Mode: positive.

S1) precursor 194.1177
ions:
  194.1176: 999  # precursor
  177.0909: 63  # C11H13O2+ (NH3 lost)
  176.0708: 79
  149.9616: 72
  149.0598: 45  # C9H9O2+ (C2H7N lost)
  148.0756: 80  # C9H10NO+ (C2H6O lost)
  138.0662: 59
  136.0477: 43
  135.0440: 446  # C8H7O2+ (C3H9N lost)
  126.0552: 41  # C6H8NO2+ (C5H8 lost)
  121.0648: 41  # C8H9O+ (C3H7NO lost)
  98.0603: 61  # C5H8NO+ (C6H8O lost)
  89.0597: 160
  58.0656: 145  # C3H8N+
Result: Composition C11H16NO2+; not identified further. Retention time: 0.8 min.
Ranked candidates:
  (3-carboxyphenyl)methyl-trimethylazanium, C[N+](C)(C)Cc1cccc(C(=O)O)c1 as [M]+: 21%
  (4-carboxyphenyl)methyl-trimethylazanium, C[N+](C)(C)Cc1ccc(C(=O)O)cc1 as [M]+: 15%
  1,3-Benzodioxolylbutanamine, CCC(N)Cc1ccc2c(c1)OCO2 as [M+H]+: 8%
  C[N+](C)(C)Cc1ccc2c(c1)OCO2 as [M]+ (in silico): 3%
  other: 53%

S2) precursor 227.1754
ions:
  227.1756: 999  # precursor
  209.1646: 282  # C12H21N2O+ (H2O lost)
  151.0749: 53
  123.0803: 66  # C8H11O+
  116.0706: 162  # C5H10NO2+
  114.0913: 120  # C6H12NO+
  113.1072: 72  # C6H13N2+
  107.0857: 95  # C8H11+
  100.1121: 386  # C6H14N+
  97.0649: 53  # C6H9O+
  96.0808: 158  # C6H10N+
  90.9767: 145
  86.0965: 120  # C5H12N+
  69.0703: 58  # C5H9+
Result: Tentative composition C12H23N2O2+. Retention time: 0.8 min.

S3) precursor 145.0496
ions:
  145.0498: 248  # precursor
  127.0390: 349  # C6H7O3+ (H2O lost)
  126.0552: 100
  102.9703: 99
  100.1122: 301
  99.0441: 999  # C5H7O2+ (CH2O2 lost)
  98.0602: 307
  97.0285: 109  # C5H5O2+ (CH4O2 lost)
  85.0286: 398  # C4H5O2+ (C2H4O2 lost)
  84.9599: 637
  84.0445: 150
  81.0338: 164  # C5H5O+ (CH2O2 + H2O lost)
  71.0495: 330  # C4H7O+ (C2H2O3 lost)
  69.0339: 91  # C4H5O+ (C2H4O3 lost)
Result: Composition C6H9O4+; not identified further. Retention time: 0.8 min.

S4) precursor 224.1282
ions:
  224.1283: 999  # precursor
  200.9724: 142
  177.9563: 84
  165.0546: 357  # C9H9O3+ (C3H9N lost)
  159.9688: 65
  155.9748: 142
  149.0236: 102
  137.9645: 73
  121.0648: 150  # C8H9O+
  93.0700: 259  # C7H9+
  91.0542: 80  # C7H7+
  81.0337: 71  # C5H5O+
  60.0813: 91  # C3H10N+
  58.0656: 126  # C3H8N+
Result: Composition C12H18NO3+; not identified further. Retention time: 0.9 min.

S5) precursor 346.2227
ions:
  346.2224: 379  # precursor
  128.1070: 42  # C7H14NO+
  123.1169: 121  # C9H15+
  103.0948: 61
  102.0915: 999  # C5H12NO+
  80.9481: 54
Result: Likely formula C17H31NO6 ([M+H]+, ion C17H32NO6+). Retention time: 0.9 min.
Ranked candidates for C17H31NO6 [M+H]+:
  CC1(C)CC(OC(=O)CCC(=O)OCCO)CC(C)(C)N1CCO (in silico): 16%
  CC1(C)CC(OCCOC(=O)CCC(=O)O)CC(C)(C)N1CCO (in silico): 5%
  other: 79%

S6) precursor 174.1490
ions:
  174.1489: 271  # precursor
  151.9377: 157
  139.0755: 155
  130.0392: 102
  129.0910: 999  # C7H13O2+ (C2H7N lost)
  113.0597: 124
  106.9920: 135
  100.1122: 133  # C6H14N+ (C3H6O2 lost)
  97.0649: 196  # C6H9O+ (C3H11NO lost)
  95.0855: 112  # C7H11+ (C2H9NO2 lost)
  80.0497: 234  # C5H6N+ (C4H14O2 lost)
  72.0811: 999  # C4H10N+
  67.0546: 116  # C5H7+
  57.0704: 160  # C4H9+
Result: Likely formula C9H19NO2 ([M+H]+, ion C9H20NO2+). Retention time: 1.0 min.

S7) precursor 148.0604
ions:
  148.0601: 66  # precursor
  130.0500: 305  # C5H8NO3+ (H2O lost)
  126.0550: 87
  108.0444: 85
  102.0550: 268  # C4H8NO2+ (CH2O2 lost)
  85.0287: 40  # C4H5O2+ (CH5NO2 lost)
  84.0446: 999  # C4H6NO+ (CH2O2 + H2O lost)
  73.0651: 43
Result: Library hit: glutamic acid; C5H9NO4; [M+H]+; NC(CCC(=O)O)C(=O)O. No standard was run, so an isomer is possible. Compound class: Organic acids and derivatives / Carboxylic acids and derivatives. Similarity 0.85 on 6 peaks. Retention time: 1.0 min.

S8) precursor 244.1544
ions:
  244.1547: 226  # precursor
  227.1280: 41  # C12H19O4+ (NH3 lost)
  214.9921: 53
  185.0809: 206  # C9H13O4+ (C3H9N lost)
  123.1169: 118  # C9H15+
  123.0801: 47  # C8H11O+
  121.1012: 63  # C9H13+
  102.0914: 192  # C5H12NO+
  95.0854: 50  # C7H11+
  86.0318: 64
  85.0286: 999  # C4H5O2+
  83.0493: 107  # C5H7O+
Result: Composition C12H22NO4+; not identified further. Class: Fatty Acyls. Retention time: 1.1 min.

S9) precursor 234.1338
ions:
  234.1342: 169  # precursor
  217.1071: 999  # C10H17O5+ (NH3 lost)
  217.0975: 140
  198.1127: 171  # C10H16NO3+ (2 H2O lost)
  173.0811: 371  # C8H13O4+ (C2H7NO lost)
  155.0704: 320  # C8H11O3+ (C2H9NO2 lost)
  111.0442: 235  # C6H7O2+
  109.0648: 156  # C7H9O+
  101.0598: 154  # C5H9O2+
  90.0551: 438  # C3H8NO2+
  83.0493: 100  # C5H7O+
  81.0700: 110  # C6H9+
  81.0337: 151  # C5H5O+
  73.0287: 114  # C3H5O2+
Result: Composition C10H20NO5+; not identified further. Retention time: 1.1 min.

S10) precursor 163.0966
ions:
  145.0860: 342  # C7H13O3+ (H2O lost)
  117.0546: 152  # C5H9O3+ (C2H6O lost)
  116.0707: 64
  99.0440: 63  # C5H7O2+ (C2H8O2 lost)
  97.0285: 40  # C5H5O2+ (C2H10O2 lost)
  91.0391: 49  # C3H7O3+ (C4H8O lost)
  89.0598: 253  # C4H9O2+ (C3H6O2 lost)
  85.0286: 171  # C4H5O2+ (C3H10O2 lost)
  73.0288: 72  # C3H5O2+ (C4H10O2 lost)
  72.0528: 63
  71.0495: 999  # C4H7O+ (C3H8O3 lost)
  69.0339: 88  # C4H5O+ (C3H10O3 lost)
  61.0288: 81  # C2H5O2+
  57.0340: 209  # C3H5O+
Result: Composition C7H15O4+; not identified further. Retention time: 1.1 min.

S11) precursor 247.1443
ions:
  189.0739: 150
  188.0706: 999  # C11H10NO2+ (C3H9N lost)
  187.0966: 156
  146.0601: 357  # C9H8NO+
  144.0808: 53  # C10H10N+
  86.0318: 67
  85.0286: 896
  60.0813: 704  # C3H10N+
  57.0704: 58
Result: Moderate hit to Hypaphorine, C[N+](C)(C)C(Cc1c[nH]c2ccccc12)C(=O)[O-]; C14H18N2O2 as [M+H]+. The formula is firmer than the structure. Compound class: Carboxylic acids and derivatives. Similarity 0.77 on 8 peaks. Retention time: 1.2 min.

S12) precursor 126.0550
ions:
  126.0550: 999  # precursor
  109.0478: 43
  109.0285: 139  # C6H5O2+ (NH3 lost)
  108.0444: 640  # C6H6NO+ (H2O lost)
  107.0604: 26
  102.9703: 66
  84.9598: 488
  81.0337: 99  # C5H5O+ (CH3NO lost)
  80.0497: 101  # C5H6N+ (CH2O2 lost)
Result: Likely formula C6H7NO2 ([M+H]+, ion C6H8NO2+). Class: Phenols. Retention time: 1.2 min.
Ranked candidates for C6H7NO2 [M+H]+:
  4-aminobenzene-1,3-diol, Nc1ccc(O)cc1O: 11%
  4-Aminocatechol, Nc1ccc(O)c(O)c1: 11%
  3-aminobenzene-1,2-diol, Nc1cccc(O)c1O: 7%
  2-aminobenzene-1,3-diol, Nc1c(O)cccc1O: 5%
  aminohydroquinone, Nc1cc(O)ccc1O: 4%
  other: 62%

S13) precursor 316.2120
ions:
  316.2122: 284  # precursor
  123.1169: 203  # C9H15+
  103.0948: 59
  102.0914: 999  # C5H12NO+
  81.0701: 59  # C6H9+
  62.0605: 56  # C2H8NO+
Result: Likely formula C16H29NO5 ([M+H]+, ion C16H30NO5+). Class: Fatty Acyls. Retention time: 1.2 min.
Ranked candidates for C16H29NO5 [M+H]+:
  COC(=O)CCC(=O)OCCN1C(C)(C)CC(O)CC1(C)C: 11%
  CC1(C)CC(OC(=O)CCCC(=O)O)CC(C)(C)N1CCO (in silico): 3%
  COC(=O)CCC(=O)OC1CC(C)(C)N(CCO)C(C)(C)C1 (in silico): 3%
  other: 83%

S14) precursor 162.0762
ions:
  162.0760: 277  # precursor
  144.0657: 423  # C6H10NO3+ (H2O lost)
  134.0813: 626  # C5H12NO3+ (CO lost)
  117.0547: 907  # C5H9O3+ (CH3NO lost)
  116.0706: 999  # C5H10NO2+ (CH2O2 lost)
  105.0336: 851
  101.0598: 494  # C5H9O2+ (CH3NO2 lost)
  99.0442: 339  # C5H7O2+ (CH5NO2 lost)
  85.0286: 818  # C4H5O2+ (C2H7NO2 lost)
  84.9599: 353
  73.0287: 441  # C3H5O2+ (C3H7NO2 lost)
  71.0495: 472  # C4H7O+ (C2H5NO3 lost)
  69.0339: 684  # C4H5O+ (C2H7NO3 lost)
  61.0289: 523  # C2H5O2+
Result: Composition C6H12NO4+; not identified further. Retention time: 1.2 min.

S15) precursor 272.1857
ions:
  272.1858: 670  # precursor
  192.9104: 100
  178.0631: 59
  140.1434: 148  # C9H18N+
  123.1170: 272  # C9H15+
  120.9812: 64
  115.0393: 66  # C5H7O3+
  111.0803: 65  # C7H11O+
  111.0443: 116  # C6H7O2+
  95.0857: 57  # C7H11+
  84.0810: 65  # C5H10N+
  81.0701: 128  # C6H9+
  74.0967: 184  # C4H12N+
  58.0657: 999  # C3H8N+
Result: Likely formula C14H25NO4 ([M+H]+, ion C14H26NO4+). Class: Fatty Acyls. Retention time: 1.3 min.
Ranked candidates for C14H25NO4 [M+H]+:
  COC(=O)CCC(=O)OC1CC(C)(C)NC(C)(C)C1: 25%
  CC1(C)CC(OC(=O)CCCC(=O)O)CC(C)(C)N1: 23%
  CC(CC(=O)OC1CC(C)(C)NC(C)(C)C1)C(=O)O: 4%
  other: 48%

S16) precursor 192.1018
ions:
  192.1019: 999  # precursor
  176.0706: 31  # C10H10NO2+ (CH4 lost)
  175.0860: 29
  148.0755: 43  # C9H10NO+ (C2H4O lost)
  135.0439: 89  # C8H7O2+ (C3H7N lost)
  134.0602: 30  # C8H8NO+ (C3H6O lost)
  133.1013: 32  # C10H13+ (CHNO2 lost)
  115.0754: 48  # C6H11O2+ (C5H3N lost)
  101.0599: 30  # C5H9O2+ (C6H5N lost)
  99.0440: 32  # C5H7O2+ (C6H7N lost)
  69.0702: 49  # C5H9+
  59.0496: 287  # C3H7O+
  58.0656: 46  # C3H8N+
  57.0341: 28  # C3H5O+
Result: Composition C11H14NO2+; not identified further. Retention time: 1.3 min.

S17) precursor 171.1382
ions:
  153.0911: 356
  128.1070: 424
  125.0962: 760  # C8H13O+ (C2H6O lost)
  111.0805: 999  # C7H11O+ (C3H8O lost)
  109.1013: 672  # C8H13+ (C2H6O2 lost)
  107.0856: 472  # C8H11+ (C2H8O2 lost)
  100.1122: 301
  97.0649: 295  # C6H9O+ (C4H10O lost)
  93.0700: 541  # C7H9+ (C3H10O2 lost)
  83.0857: 361  # C6H11+ (C4H8O2 lost)
  71.0495: 747  # C4H7O+
  67.0546: 402  # C5H7+
  58.0656: 594
  55.0548: 296  # C4H7+
Result: Likely formula C10H18O2 ([M+H]+, ion C10H19O2+). Retention time: 1.3 min.

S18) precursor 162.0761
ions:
  162.0763: 176  # precursor
  144.0656: 389  # C6H10NO3+ (H2O lost)
  134.0811: 258  # C5H12NO3+ (CO lost)
  117.0547: 433  # C5H9O3+ (CH3NO lost)
  116.0707: 999  # C5H10NO2+ (CH2O2 lost)
  99.0441: 214  # C5H7O2+ (CH5NO2 lost)
  97.0286: 155  # C5H5O2+ (CH7NO2 lost)
  85.0286: 518  # C4H5O2+ (C2H7NO2 lost)
  84.9598: 291
  74.0603: 233  # C3H8NO+ (C3H4O3 lost)
  73.0288: 300  # C3H5O2+ (C3H7NO2 lost)
  69.0340: 287  # C4H5O+ (C2H7NO3 lost)
  61.0289: 320  # C2H5O2+
  60.0449: 191  # C2H6NO+
Result: Composition C6H12NO4+; not identified further. Retention time: 1.8 min.

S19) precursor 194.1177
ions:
  194.1176: 999  # precursor
  177.0912: 49  # C11H13O2+ (NH3 lost)
  176.0708: 88
  172.9777: 41
  152.0709: 37  # C8H10NO2+ (C3H6 lost)
  150.0917: 35  # C9H12NO+ (C2H4O lost)
  149.9613: 48
  149.0963: 39  # C10H13O+ (CH3NO lost)
  148.0756: 40  # C9H10NO+ (C2H6O lost)
  135.0441: 514  # C8H7O2+ (C3H9N lost)
  89.0598: 181
  80.0497: 38  # C5H6N+
  59.0496: 52  # C3H7O+
  58.0657: 154  # C3H8N+
Result: Composition C11H16NO2+; not identified further. Retention time: 1.9 min.
Ranked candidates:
  (3-carboxyphenyl)methyl-trimethylazanium, C[N+](C)(C)Cc1cccc(C(=O)O)c1 as [M]+: 21%
  (4-carboxyphenyl)methyl-trimethylazanium, C[N+](C)(C)Cc1ccc(C(=O)O)cc1 as [M]+: 15%
  1,3-Benzodioxolylbutanamine, CCC(N)Cc1ccc2c(c1)OCO2 as [M+H]+: 8%
  C[N+](C)(C)Cc1ccc2c(c1)OCO2 as [M]+ (in silico): 3%
  other: 53%

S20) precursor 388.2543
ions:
  371.2283: 91  # C16H35O9+ (NH3 lost)
  309.7238: 49
  177.1123: 113  # C8H17O4+
  137.9366: 44
  133.0861: 546  # C6H13O3+
  89.0598: 999  # C4H9O2+
  68.0056: 45
Result: Octaethylene glycol, OCCOCCOCCOCCOCCOCCOCCOCCO or a close isomer (C16H34O9, [M+NH4]+). Class: Organooxygen compounds. Retention time: 2.3 min.
Ranked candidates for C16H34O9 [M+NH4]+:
  Octaethylene glycol, OCCOCCOCCOCCOCCOCCOCCOCCO: 49%
  other: 51%

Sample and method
Sample origin: Homo sapiens
Instrument: Q Exactive
This injection: material: human milk
Tags: Human milk, Breastmilk
Repository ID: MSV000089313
